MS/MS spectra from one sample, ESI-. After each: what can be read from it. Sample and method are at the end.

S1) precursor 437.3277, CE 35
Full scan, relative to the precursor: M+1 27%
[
• 437.3261 / 100 (C26H45O5- (precursor))
• 215.1643 / 63 (C12H23O3-)
• 171.1019 / 24 (C9H15O3-)
• 169.1591 / 24 (C11H21O-)
• 113.0966 / 23 (C7H13O-)
• 159.1020 / 19 (C8H15O3-)
• 185.1176 / 18 (C10H17O3-)
• 167.1071 / 18 (C10H15O2-)
• 393.3361 / 15 (C25H45O3-)
• 267.1955 / 15 (C16H27O3-)
• 419.3152 / 14 (C26H43O4-)
• 295.2267 / 13 (C18H31O3-)
• 197.1537 / 11 (C12H21O2-)
• 187.1332 / 11 (C10H19O3-)
• 143.0707 / 10 (C7H11O3-)
• 97.0654 / 10 (C6H9O-)
• 321.2426 / 10 (C20H33O3-)
• 241.1797 / 9 (C14H25O3-)
• 141.1279 / 9 (C9H17O-)
• 375.3253 / 9 (C25H43O2-)
• 213.1487 / 8 (C12H21O3-)
• 61.9879 / 8
• 59.0134 / 8 (C2H3O2-)
• 57.0342 / 7 (C3H5O-)
• 269.2113 / 7 (C16H29O3-)
• 141.0915 / 7 (C8H13O2-)
• 139.1122 / 6 (C9H15O-)
• 253.2164 / 5 (C16H29O2-)
]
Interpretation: Ion formula probably C26H45O5-. Retention 1.4 min.

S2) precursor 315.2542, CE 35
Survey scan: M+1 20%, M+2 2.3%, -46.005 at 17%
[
• 315.2537 / 100 (C18H35O4- (precursor))
• 141.1281 / 28 (C9H17O-)
• 255.2327 / 26
• 127.1124 / 23 (C8H15O-)
• 61.9880 / 13
• 171.1023 / 12 (C9H15O3-)
• 59.0134 / 12 (C2H3O2-)
• 143.1073 / 10 (C8H15O2-)
• 96.9596 / 8
• 297.2429 / 8 (C18H33O3-)
• 125.0968 / 6 (C8H13O-)
• 171.1387 / 6 (C10H19O2-)
• 58.0057 / 5
• 201.1131 / 5 (C10H17O4-)
• 313.2388 / 5
• 57.0342 / 4 (C3H5O-)
• 155.1072 / 4 (C9H15O2-)
• 130.0243 / 3
• 169.1227 / 3 (C10H17O2-)
• 74.9756 / 3
• 81.0785 / 3
• 108.1348 / 3
• 288.7985 / 3
• 62.9717 / 2
]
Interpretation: Composition C18H35O4-; not identified further. Likely class: Fatty Acyls. Retention 1.4 min.

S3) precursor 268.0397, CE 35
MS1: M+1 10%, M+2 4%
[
• 156.0118 / 100 (C6H6NO2S-)
• 63.9620 / 52
• 92.0501 / 30 (C6H6N-)
• 61.9879 / 5
]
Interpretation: Likely formula C10H11N3O4S ([M-H]-, ion C10H10N3O4S-). Likely class: Benzene and substituted derivatives. Retention 1.4 min.
Candidates for C10H11N3O4S [M-H]-, with the chance of each: 0.12 5-Hydroxysulfamethoxazole, Nc1ccc(S(=O)(=O)Nc2cc(CO)on2)cc1; 0.88 not listed

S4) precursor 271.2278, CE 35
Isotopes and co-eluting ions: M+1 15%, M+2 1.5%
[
• 225.2215 / 100 (C15H29O-)
• 271.2267 / 88 (C16H31O3- (precursor))
• 59.0134 / 13 (C2H3O2-)
• 223.2058 / 7 (C15H27O-)
• 55.0185 / 5 (C3H3O-)
]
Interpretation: Composition C16H31O3-; not identified further. Likely class: Fatty Acyls. Retention 1.4 min.

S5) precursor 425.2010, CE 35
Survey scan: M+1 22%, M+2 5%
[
• 96.9596 / 100 (HO4S-)
• 425.2001 / 18 (C22H33O6S- (precursor))
]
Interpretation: Likely formula C22H34O6S ([M-H]-, ion C22H33O6S-). Retention 1.4 min.

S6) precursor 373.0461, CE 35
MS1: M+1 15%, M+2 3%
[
• 61.9879 / 100
• 198.0222 / 22 (C8H8NO3S-)
• 134.0605 / 11 (C8H8NO-)
• 310.0495 / 5
• 150.0554 / 4 (C8H8NO2-)
]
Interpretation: The ion is best explained as C12H13N4O8S-. Retention 1.5 min.

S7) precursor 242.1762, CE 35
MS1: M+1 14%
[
• 61.9879 / 100
• 242.1753 / 48 (C13H24NO3- (precursor))
• 181.1591 / 42 (C12H21O-)
• 225.1488 / 29 (C13H21O3-)
• 103.9197 / 13
• 68.9953 / 8
• 59.0134 / 7 (C2H3O2-)
• 112.9853 / 5
• 224.1643 / 4 (C13H22NO2-)
]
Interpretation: Composition C13H24NO3-; not identified further. Retention 1.5 min.

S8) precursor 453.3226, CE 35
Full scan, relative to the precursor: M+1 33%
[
• 453.3220 / 100 (C26H45O6- (precursor))
• 143.0708 / 49 (C7H11O3-)
• 61.9879 / 44
• 97.0654 / 22 (C6H9O-)
• 173.0813 / 22 (C8H13O4-)
• 435.3116 / 18
• 155.0709 / 17 (C8H11O3-)
• 99.0811 / 13 (C6H11O-)
• 137.0603 / 12 (C8H9O2-)
• 291.2321 / 12 (C19H31O2-)
• 111.0810 / 11 (C7H11O-)
• 191.1435 / 11 (C13H19O-)
• 141.0916 / 10 (C8H13O2-)
• 224.0615 / 9
• 59.0134 / 8 (C2H3O2-)
• 409.3317 / 8
• 96.9596 / 8
• 141.1279 / 7 (C9H17O-)
• 391.3216 / 7
• 127.0758 / 6 (C7H11O2-)
• 393.2915 / 6
• 261.2213 / 6 (C18H29O-)
• 125.0603 / 5 (C7H9O2-)
• 283.1902 / 5 (C16H27O4-)
• 129.0915 / 4 (C7H13O2-)
• 265.2525 / 4 (C18H33O-)
• 109.0655 / 4 (C7H9O-)
• 273.2222 / 4
]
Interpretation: Composition C26H45O6-; not identified further. Retention 1.5 min.

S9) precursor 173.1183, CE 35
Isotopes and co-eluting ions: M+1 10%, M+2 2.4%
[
• 127.1122 / 100 (C8H15O-)
• 173.1176 / 96 (C9H17O3- (precursor))
• 41.9981 / 57
• 68.9953 / 52
• 57.0341 / 43 (C3H5O-)
• 71.0498 / 42 (C4H7O-)
• 59.0134 / 41 (C2H3O2-)
• 85.0654 / 20 (C5H9O-)
• 74.9905 / 20
• 80.9647 / 18
• 154.9469 / 16
• 131.0371 / 13
• 99.0813 / 11 (C6H11O-)
• 41.0030 / 10 (C2HO-)
• 93.0343 / 9 (C6H5O-)
• 113.0967 / 9 (C7H13O-)
• 112.9853 / 9
• 145.0482 / 9
• 43.0186 / 8 (C2H3O-)
• 79.9570 / 8
• 76.9697 / 7
• 142.0874 / 6
• 155.1071 / 6 (C9H15O2-)
• 83.0502 / 6 (C5H7O-)
• 112.9988 / 5
• 74.9927 / 5
• 64.0682 / 4
]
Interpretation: Composition C9H17O3-; not identified further. Retention 1.6 min.

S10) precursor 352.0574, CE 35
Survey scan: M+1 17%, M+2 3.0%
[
• 215.0085 / 100 (C8H5F2N2OS- from *Sc1nc2ccc(OC(F)F)cc2[nH]1)
• 214.0008 / 35 (C8H4F2N2OS-•)
• 147.0016 / 23
• 352.0560 / 14 (C15H12F2N3O3S- (precursor))
• 174.9964 / 8
• 195.0025 / 8 (C8H4FN2OS-)
• 162.9965 / 4
]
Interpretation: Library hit: 4'-O-Demethyl pantoprazole sulfide; C15H13F2N3O3S; [M-H]-; c1(CSc2nc3ccc(OC(F)F)cc3[nH]2)[nH]ccc(=O)c1OC. Retention 1.6 min.

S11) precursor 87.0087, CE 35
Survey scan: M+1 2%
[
• 87.0083 / 100 (C3H3O3- (precursor))
• 41.0028 / 96 (C2HO-)
• 43.0185 / 50 (C2H3O-)
• 41.9982 / 18
• 76.0971 / 12
• 56.9334 / 11
]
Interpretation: Composition C3H3O3-; not identified further. Retention 1.6 min.

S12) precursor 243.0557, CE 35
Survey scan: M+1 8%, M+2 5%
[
• 96.9861 / 100 (C3HN2S-)
• 108.0198 / 88 (C4H2N3O-)
• 81.0090 / 67 (C3HN2O-)
• 57.9753 / 62 (CNS-)
• 99.0017 / 56 (C3H3N2S-)
• 123.9969 / 52 (C4H2N3S-)
• 156.0231 / 52 (C5H6N3OS-)
• 126.0125 / 49 (C4H4N3S-)
• 53.0141 / 43 (C2HN2-)
• 112.9850 / 39
• 179.0568 / 33 (C7H7N4O2-)
• 68.9953 / 29
• 59.0134 / 28 (C2H3O2-)
• 65.0141 / 24 (C3HN2-)
• 134.0228 / 23
• 149.0463 / 17 (C6H5N4O-)
• 71.9909 / 17 (C2H2NS-)
• 171.0227 / 15 (C6H7N2O2S-)
• 105.0327 / 11 (C5H3N3-•)
• 66.0093 / 10
• 92.0250 / 10 (C4H2N3-)
• 95.0246 / 10 (C4H3N2O-)
• 56.9801 / 9 (C2HS-)
• 97.9941 / 9
• 81.9754 / 9 (C3NS-)
• 107.0246 / 8 (C5H3N2O-)
• 111.9971 / 7 (C3H2N3S-)
• 82.0407 / 7 (C3H4N3-)
]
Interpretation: Likely formula C8H12N4O3S ([M-H]-, ion C8H11N4O3S-). Retention 1.7 min.

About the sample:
Organism: Homo sapiens
MS platform: Thermo Orbitrap Fusion Lumos Tribrid
Study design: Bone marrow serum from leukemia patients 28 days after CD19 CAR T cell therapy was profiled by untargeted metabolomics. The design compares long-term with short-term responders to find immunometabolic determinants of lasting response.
Treatment: CD19 CAR T cell therapy
Clinical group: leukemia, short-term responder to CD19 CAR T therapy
Material: bone marrow serum
Method: HILIC negative
Time: day 28 after CAR T infusion
Title: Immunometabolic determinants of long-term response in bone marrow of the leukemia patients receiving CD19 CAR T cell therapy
